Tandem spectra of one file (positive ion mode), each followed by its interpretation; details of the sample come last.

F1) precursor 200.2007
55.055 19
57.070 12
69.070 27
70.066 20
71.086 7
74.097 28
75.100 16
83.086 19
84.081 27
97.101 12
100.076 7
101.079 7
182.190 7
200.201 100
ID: C12H26NO+; most likely C12H25NO as [M+H]+. No structure assigned. Estimated probability 0.87. It comes off at 345 s.
Peak formulas, by exact mass: m/z 55.055 C4H7+; m/z 57.070 C4H9+; m/z 69.070 C5H9+; m/z 70.066 C4H8N+; m/z 71.086 C5H11+; m/z 74.097 C4H12N+; m/z 83.086 C6H11+; m/z 84.081 C5H10N+; m/z 97.101 C7H13+; m/z 100.076 C5H10NO+; m/z 182.190 C12H24N+ loss of H2O; m/z 200.201 C12H26NO+ (precursor)

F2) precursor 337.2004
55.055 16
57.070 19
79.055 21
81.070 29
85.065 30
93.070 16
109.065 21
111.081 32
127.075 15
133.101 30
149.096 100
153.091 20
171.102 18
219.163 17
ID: C19H29O5+; most likely C19H28O5 as [M+H]+. No structure assigned. Estimated probability 0.93. It comes off at 351 s.
Peak formulas, by exact mass: m/z 55.055 C4H7+; m/z 57.070 C4H9+; m/z 79.055 C6H7+; m/z 81.070 C6H9+; m/z 85.065 C5H9O+; m/z 93.070 C7H9+; m/z 109.065 C7H9O+; m/z 111.081 C7H11O+; m/z 127.075 C7H11O2+; m/z 133.101 C10H13+; m/z 149.096 C10H13O+; m/z 153.091 C9H13O2+; m/z 171.102 C9H15O3+

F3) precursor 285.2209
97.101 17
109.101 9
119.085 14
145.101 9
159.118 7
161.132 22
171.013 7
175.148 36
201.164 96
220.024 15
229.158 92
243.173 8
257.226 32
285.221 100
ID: Composition C20H29O+; not identified further. Estimated probability 1.00. It comes off at 359 s.
Peak formulas, by exact mass: m/z 97.101 C7H13+; m/z 109.101 C8H13+; m/z 119.085 C9H11+; m/z 145.101 C11H13+; m/z 159.118 C12H15+; m/z 161.132 C12H17+; m/z 175.148 C13H19+; m/z 201.164 C15H21+ loss of C5H8O; m/z 229.158 C16H21O+ loss of C4H8; m/z 257.226 C19H29+ loss of CO; m/z 285.221 C20H29O+ (precursor)

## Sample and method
Sample origin: Pseudomonas donghuensis
Acquired on: Q Exactive HF
Strain: SVBP6
Dataset: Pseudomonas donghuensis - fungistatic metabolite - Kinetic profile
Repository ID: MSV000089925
